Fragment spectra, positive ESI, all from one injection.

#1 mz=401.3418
401.3415[64] C27H45O2+ precursor; 383.3309[100] C27H43O+ loss of H2O; 365.3201[26] C27H41+ loss of 2 H2O; 355.3358[10] C26H43+ loss of CH2O2; 329.2840[9] C23H37O+ loss of C4H8O; 325.2885[8] C24H37+ loss of C3H8O2; 271.2055[11] C19H27O+ loss of C8H18O; 257.1900[9] C18H25O+ loss of C9H20O; 253.1950[5]; 247.2419[5] C18H31+ loss of C9H14O2;
243.1743[5] C17H23O+ loss of C10H22O; 229.1586[9] C16H21O+ loss of C11H24O; 217.1587[7] C15H21O+ loss of C12H24O; 215.1428[5] C15H19O+ loss of C12H26O; 205.1949[5] C15H25+ loss of C12H20O2; 203.1431[5] C14H19O+ loss of C13H26O; 189.1273[9] C13H17O+; 177.1274[5] C12H17O+; 175.1117[15] C12H15O+; 163.1118[5] C11H15O+;
159.1169[6] C12H15+; 149.0963[4] C10H13O+; 147.1169[5] C11H15+; 145.1013[4] C11H13+; 135.1168[5] C10H15+; 111.1169[5] C8H15+; 109.1013[7] C8H13+; 95.0857[12] C7H11+
Call: The ion is C27H45O2+. Likely class: Steroids and steroid derivatives. Eluted at 1916 s.

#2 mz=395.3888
395.3843[10] C26H51O2+ precursor; 235.2419[4] C17H31+ loss of C9H20O2; 233.2259[10]; 193.1949[9] C14H25+; 191.1790[22] C14H23+; 179.1792[9] C13H23+; 177.1636[9] C13H21+; 165.1636[23] C12H21+; 163.1480[9] C12H19+; 151.1480[61] C11H19+;
149.1323[23] C11H17+; 139.1481[5] C10H19+; 137.1324[47] C10H17+; 135.1168[10] C10H15+; 127.1117[17] C8H15O+; 125.1324[25] C9H17+; 123.1168[72] C9H15+; 121.1011[6] C9H13+; 111.1168[59] C8H15+; 109.1012[100] C8H13+;
107.0854[6] C8H11+; 97.1012[56] C7H13+; 95.0856[45] C7H11+
Call: Likely formula C26H50O2 ([M+H]+, ion C26H51O2+). Eluted at 1657 s.

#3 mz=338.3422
338.3416[100] C22H44NO+ precursor; 321.3152[38] C22H41O+ loss of NH3; 303.3045[39] C22H39+ loss of H2O + NH3; 226.2162[5] C14H28NO+ loss of C8H16; 212.2007[5] C13H26NO+ loss of C9H18; 198.1851[6] C12H24NO+ loss of C10H20; 184.1694[6] C11H22NO+ loss of C11H22; 177.1635[7] C13H21+ loss of C9H23NO; 170.1539[6] C10H20NO+ loss of C12H24; 163.1480[9] C12H19+ loss of C10H25NO;
156.1383[7] C9H18NO+ loss of C13H26; 153.1273[5] C10H17O+ loss of C12H27N; 149.1324[14] C11H17+ loss of C11H27NO; 142.1226[9] C8H16NO+ loss of C14H28; 139.1117[6] C9H15O+ loss of C13H29N; 135.1168[15] C10H15+; 128.1070[13] C7H14NO+; 125.1325[6] C9H17+; 125.0962[7] C8H13O+; 123.1168[8] C9H15+;
121.1012[10] C9H13+; 114.0914[13] C6H12NO+; 111.1169[15] C8H15+; 111.0806[7] C7H11O+; 109.1013[13] C8H13+; 100.0758[7] C5H10NO+; 97.1013[22] C7H13+; 95.0856[14] C7H11+
Call: Likely formula C22H43NO ([M+H]+, ion C22H44NO+). Likely class: Fatty Acyls. Eluted at 2047 s.

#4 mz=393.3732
337.0232[17]; 109.1012[100] C8H13+
Call: The ion is C26H49O2+. Eluted at 2068 s.

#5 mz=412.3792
412.3784[100] C25H50NO3+ precursor; 356.3162[3] C21H42NO3+ loss of C4H8; 312.2897[55] C19H38NO2+ loss of C6H12O; 272.2583[14] C16H34NO2+ loss of C9H16O; 255.2317[10] C16H31O2+ loss of C9H19NO
Call: Likely formula C25H49NO3 ([M+H]+, ion C25H50NO3+). Likely class: Fatty Acyls. Eluted at 1882 s.
Possible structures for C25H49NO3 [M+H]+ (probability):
- 18% CCCCCCCCCCCCCC(=O)OCCN1C(C)(C)CC(O)CC1(C)C (in silico)
- 82% other

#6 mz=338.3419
338.3417[100] C22H44NO+ precursor; 321.3150[44] C22H41O+ loss of NH3; 303.3045[49] C22H39+ loss of H2O + NH3; 191.1792[8]; 184.1696[9] C11H22NO+ loss of C11H22; 177.1635[11] C13H21+ loss of C9H23NO; 170.1537[9] C10H20NO+ loss of C12H24; 163.1481[14] C12H19+ loss of C10H25NO; 156.1382[11] C9H18NO+ loss of C13H26; 153.1272[8] C10H17O+ loss of C12H27N;
149.1324[24] C11H17+ loss of C11H27NO; 142.1226[13] C8H16NO+ loss of C14H28; 139.1118[11] C9H15O+ loss of C13H29N; 135.1169[26] C10H15+; 128.1070[20] C7H14NO+; 125.1326[8] C9H17+; 125.0962[11] C8H13O+; 123.1169[15] C9H15+; 121.1012[18] C9H13+; 114.0914[23] C6H12NO+;
111.1169[26] C8H15+; 111.0805[12] C7H11O+; 109.1013[21] C8H13+; 107.0856[9] C8H11+; 100.0758[15] C5H10NO+; 97.1013[40] C7H13+; 97.0649[8] C6H9O+; 95.0857[25] C7H11+
Call: Likely formula C22H43NO ([M+H]+, ion C22H44NO+). Likely class: Fatty Acyls. Eluted at 2109 s.

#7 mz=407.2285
182.9778[24] C4H7O4S2+; 164.9672[14] C4H5O3S2+; 136.9725[100] C3H5O2S2+; 111.1168[79] C8H15+; 108.9775[9] C2H5OS2+; 106.9622[4] C2H3OS2+
Call: Likely formula C20H38O4S2 ([M+H]+, ion C20H39O4S2+). Eluted at 1711 s.
Possible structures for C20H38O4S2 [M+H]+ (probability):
- 14% CCCCC(CC)COC(=O)CSSCC(=O)OCC(CC)CCCC
- 12% CC(C)CCCCCOC(=O)CSSCC(=O)OCCCCCC(C)C
- 6% octyl 2-[(2-octoxy-2-oxoethyl)disulfanyl]acetate, CCCCCCCCOC(=O)CSSCC(=O)OCCCCCCCC
- 68% other

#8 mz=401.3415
401.3413[100] C27H45O2+ precursor; 383.3308[82] C27H43O+ loss of H2O; 365.3202[18] C27H41+ loss of 2 H2O; 325.2887[4] C24H37+ loss of C3H8O2; 311.2944[5]; 287.2734[4] C21H35+ loss of C6H10O2; 271.2056[8] C19H27O+ loss of C8H18O; 257.1900[8] C18H25O+ loss of C9H20O; 253.1949[3]; 229.1586[5] C16H21O+ loss of C11H24O;
215.1428[4]; 207.2107[6] C15H27+ loss of C12H18O2; 203.1429[4] C14H19O+ loss of C13H26O; 177.1273[29] C12H17O+; 175.1117[4] C12H15O+; 149.0961[5] C10H13O+; 109.1013[3] C8H13+; 97.0650[21] C6H9O+; 95.0857[5] C7H11+
Call: C27H44O2, [M+H]+: 7-alpha-hydroxy-4-cholesten-3-one or an isomer (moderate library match). CC(C)CCCC(C)C1CCC2C3C(O)CC4=CC(=O)CCC4(C)C3CCC12C The spectrum does not separate it from 7alpha-Hydroxy-4-cholesten-3-one (CC(C)CCCC(C)C1CCC2C3C(O)C=C4CC(=O)CCC4(C)C3CCC12C). Compound class: Steroids and steroid derivatives. Eluted at 1714 s.

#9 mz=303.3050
303.3044[100] C22H39+ precursor; 261.2574[3] C19H33+ loss of C3H6; 247.2419[5] C18H31+ loss of C4H8; 233.2262[5] C17H29+ loss of C5H10; 221.2260[2] C16H29+ loss of C6H10; 219.2104[5] C16H27+ loss of C6H12; 207.2103[2] C15H27+ loss of C7H12; 205.1948[5] C15H25+ loss of C7H14; 191.1792[6] C14H23+ loss of C8H16; 177.1635[9] C13H21+ loss of C9H18;
163.1480[14] C12H19+ loss of C10H20; 151.1481[2] C11H19+ loss of C11H20; 149.1324[24] C11H17+ loss of C11H22; 137.1325[3] C10H17+ loss of C12H22; 135.1168[33] C10H15+ loss of C12H24; 123.1169[7] C9H15+ loss of C13H24; 121.1012[23] C9H13+ loss of C13H26; 111.1168[2] C8H15+ loss of C14H24; 109.1013[11] C8H13+ loss of C14H26; 107.0856[9] C8H11+ loss of C14H28;
97.1013[3] C7H13+; 95.0857[13] C7H11+; 93.0700[6] C7H9+
Call: The ion is C22H39+. Eluted at 2071 s.
Possible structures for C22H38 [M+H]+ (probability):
- 11% CCC=CCC=CCC=CCC=CCCCCCCCCC (in silico)
- 89% other

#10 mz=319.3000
319.2994[100] C22H39O+ precursor; 301.2893[15] C22H37+ loss of H2O; 273.2214[2]; 263.2361[2] C18H31O+ loss of C4H8; 263.0468[2]; 249.2212[3]; 235.2059[2]; 205.1950[2] C15H25+ loss of C7H14O; 189.1629[2] C14H21+ loss of C8H18O; 175.1483[3] C13H19+ loss of C9H20O;
165.1639[2] C12H21+ loss of C10H18O; 163.1481[3] C12H19+ loss of C10H20O; 161.1322[3] C12H17+ loss of C10H22O; 151.1481[6] C11H19+ loss of C11H20O; 149.1325[4] C11H17+ loss of C11H22O; 147.1167[3] C11H15+ loss of C11H24O; 137.1326[10] C10H17+ loss of C12H22O; 135.1169[7] C10H15+ loss of C12H24O; 133.1013[2] C10H13+ loss of C12H26O; 123.1170[16] C9H15+ loss of C13H24O;
121.1012[6] C9H13+ loss of C13H26O; 119.0856[2] C9H11+; 109.1013[20] C8H13+; 107.0856[3] C8H11+; 98.9842[3]; 97.1014[3] C7H13+; 95.0857[24] C7H11+; 93.0699[2] C7H9+
Call: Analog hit: FA 18:2 | [M+H-H2O]+ | delta +56.0626 | +C4H8. That gives C22H39O+. Probably C4H8 more (longer chain); the site is not known. The scaffold is a hypothesis. Eluted at 1761 s.

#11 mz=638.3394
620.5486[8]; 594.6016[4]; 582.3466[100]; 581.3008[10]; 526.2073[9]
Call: Unknown. Eluted at 2277 s.

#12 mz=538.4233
538.4207[11] C28H61NO6P+ precursor; 270.1022[4]; 269.0984[5]; 184.0729[34] C5H15NO4P+; 167.9795[8]; 124.9997[9] C2H6O4P+; 104.1070[100] C5H14NO+
Call: The ion is C28H61NO6P+. Eluted at 1868 s.

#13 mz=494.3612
494.3596[19] C25H53NO6P+ precursor; 476.3490[20] C25H51NO5P+ loss of H2O; 420.3231[11] C22H47NO4P+ loss of C3H6O2; 340.3571[42] C22H46NO+ loss of C3H7O5P; 322.3464[100] C22H44N+ loss of C3H9O6P; 155.0103[4] C3H8O5P+
Call: [M+H]+ of LPE O-20:1, C25H52NO6P. Eluted at 1890 s.

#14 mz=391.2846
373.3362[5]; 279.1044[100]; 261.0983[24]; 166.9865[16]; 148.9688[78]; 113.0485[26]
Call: Unassigned. Eluted at 2056 s.

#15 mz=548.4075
548.4063[67] C29H59NO6P+ precursor; 530.3964[46] C29H57NO5P+ loss of H2O; 474.3700[17] C26H53NO4P+ loss of C3H6O2; 394.4039[61] C26H52NO+ loss of C3H7O5P; 376.3933[100] C26H50N+ loss of C3H9O6P; 155.0103[7] C3H8O5P+
Call: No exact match. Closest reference: LPE O-18:2 ([M+H]+ 464.3136), shifted by +84.0939 (+C6H12). Formula C29H58NO6P, [M+H]+. Probably C6H12 more (longer chain); the site is not known. The scaffold is a hypothesis. Eluted at 2296 s.

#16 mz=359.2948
328.8518[5]; 318.8562[26]; 239.2367[23] C16H31O+ loss of C8H8O; 221.2258[6] C16H29+ loss of C8H10O2; 165.1637[6] C12H21+ loss of C12H18O2; 151.1478[5] C11H19+; 137.1325[15] C10H17+; 125.1324[5] C9H17+; 123.1169[37] C9H15+; 121.0647[14] C8H9O+;
111.1169[10] C8H15+; 109.1012[74] C8H13+; 105.0699[29] C8H9+; 97.1013[26] C7H13+; 95.0856[100] C7H11+
Call: The ion is C24H39O2+. Eluted at 1906 s.
Possible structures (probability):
- 13% 1-Phenyloctadecane-1,3-dione, CCCCCCCCCCCCCCCC(=O)CC(=O)c1ccccc1 as [M+H]+
- 4% [(2R)-2-hydroxy-2-phenylethyl] hexadecanoate, CCCCCCCCCCCCCCCC(=O)OCC(O)c1ccccc1 as [M+H-H2O]+
- 3% (4-ethenylphenyl) hexadecanoate, C=Cc1ccc(OC(=O)CCCCCCCCCCCCCCC)cc1 as [M+H]+
- 3% [(Z)-2-phenylethenyl] hexadecanoate, CCCCCCCCCCCCCCCC(=O)OC=Cc1ccccc1 as [M+H]+ (in silico)
- 77% other

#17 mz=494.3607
494.3602[20] C25H53NO6P+ precursor; 476.3496[20] C25H51NO5P+ loss of H2O; 420.3236[13] C22H47NO4P+ loss of C3H6O2; 340.3575[43] C22H46NO+ loss of C3H7O5P; 322.3468[100] C22H44N+ loss of C3H9O6P; 155.0104[4] C3H8O5P+
Call: [M+H]+ of LPE O-20:1, C25H52NO6P. Eluted at 1830 s.

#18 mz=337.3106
337.3098[100] C22H41O2+ precursor; 265.2517[2] C18H33O+ loss of C4H8O; 263.2363[2] C18H31O+ loss of C4H10O; 247.2418[2] C18H31+ loss of C4H10O2; 175.1477[2] C13H19+ loss of C9H22O2; 165.1276[2] C11H17O+ loss of C11H24O; 163.1479[2] C12H19+ loss of C10H22O2; 161.1326[3] C12H17+ loss of C10H24O2; 151.1481[2] C11H19+ loss of C11H22O2; 149.1325[2] C11H17+ loss of C11H24O2;
147.1167[3] C11H15+ loss of C11H26O2; 137.1327[3] C10H17+; 137.0958[2] C9H13O+; 135.1168[6] C10H15+; 133.1011[4] C10H13+; 125.0960[1] C8H13O+; 123.1169[6] C9H15+; 123.0805[2] C8H11O+; 121.1012[6] C9H13+; 119.0854[3] C9H11+;
111.1168[6] C8H15+; 111.0810[2] C7H11O+; 109.1013[13] C8H13+; 107.0855[2] C8H11+; 97.1013[13] C7H13+; 97.0651[2] C6H9O+; 95.0856[15] C7H11+; 93.0699[2] C7H9+
Call: Likely formula C22H40O2 ([M+H]+, ion C22H41O2+). Eluted at 2135 s.

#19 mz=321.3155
321.3149[100] C22H41O+ precursor; 303.3044[27] C22H39+ loss of H2O; 247.2422[2] C18H31+ loss of C4H10O; 233.2260[2] C17H29+ loss of C5H12O; 219.2105[2] C16H27+ loss of C6H14O; 205.1948[2] C15H25+ loss of C7H16O; 191.1790[2] C14H23+ loss of C8H18O; 177.1635[4] C13H21+ loss of C9H20O; 165.1638[2] C12H21+ loss of C10H20O; 163.1481[5] C12H19+ loss of C10H22O;
151.1481[3] C11H19+ loss of C11H22O; 149.1324[10] C11H17+ loss of C11H24O; 139.1117[3] C9H15O+ loss of C13H26; 137.1325[6] C10H17+ loss of C12H24O; 135.1168[14] C10H15+ loss of C12H26O; 125.1325[4] C9H17+ loss of C13H24O; 125.0963[4] C8H13O+ loss of C14H28; 123.1169[14] C9H15+ loss of C13H26O; 121.1012[12] C9H13+; 111.1169[17] C8H15+;
111.0806[7] C7H11O+; 109.1013[22] C8H13+; 107.0856[5] C8H11+; 99.0805[2] C6H11O+; 97.1013[28] C7H13+; 97.0650[5] C6H9O+; 95.0857[27] C7H11+; 93.0700[3] C7H9+
Call: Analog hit: Lactobacillic acid | CCCCCCC1CC1CCCCCCCCCC(=O)O | [M+H-H2O]+ | delta +42.0470 | +C3H6. That gives C22H41O+. Eluted at 2058 s.

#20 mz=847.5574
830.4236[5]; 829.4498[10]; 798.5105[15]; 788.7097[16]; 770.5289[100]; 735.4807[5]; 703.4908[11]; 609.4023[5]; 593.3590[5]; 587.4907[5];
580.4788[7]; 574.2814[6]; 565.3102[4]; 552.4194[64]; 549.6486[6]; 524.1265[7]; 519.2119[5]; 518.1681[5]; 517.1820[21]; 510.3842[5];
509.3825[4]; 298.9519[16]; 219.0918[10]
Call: Unknown. Eluted at 2292 s.

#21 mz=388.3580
388.3575[100] C26H46NO+ precursor; 122.0966[55] C8H12N+; 105.0701[30] C8H9+
Call: C26H45NO, [M+H]+, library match (level 2). SMILES C(CCC)CCCCCCCCCCCCCC(=O)NCCc1ccccc1 The spectrum does not place double bonds or branches. Eluted at 2170 s.

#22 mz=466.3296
466.3282[19] C23H49NO6P+ precursor; 448.3180[20] C23H47NO5P+ loss of H2O; 392.2923[11] C20H43NO4P+ loss of C3H6O2; 312.3259[42] C20H42NO+ loss of C3H7O5P; 294.3155[100] C20H40N+ loss of C3H9O6P; 155.0104[4] C3H8O5P+
Call: Likely formula C23H48NO6P ([M+H]+, ion C23H49NO6P+). Likely class: Glycerophospholipids. Eluted at 1542 s.

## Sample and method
Species: Homo sapiens
Instrument: LTQ Orbitrap Velos
Treatment: mock infection
Time: 12 h
Material: cultured lung cells, lipid extract
Strain: Calu-3
Extract: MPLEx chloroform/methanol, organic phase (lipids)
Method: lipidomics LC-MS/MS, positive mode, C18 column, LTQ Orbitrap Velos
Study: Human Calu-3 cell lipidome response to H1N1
Tags: omics, lipidomics, H7N9
Accession: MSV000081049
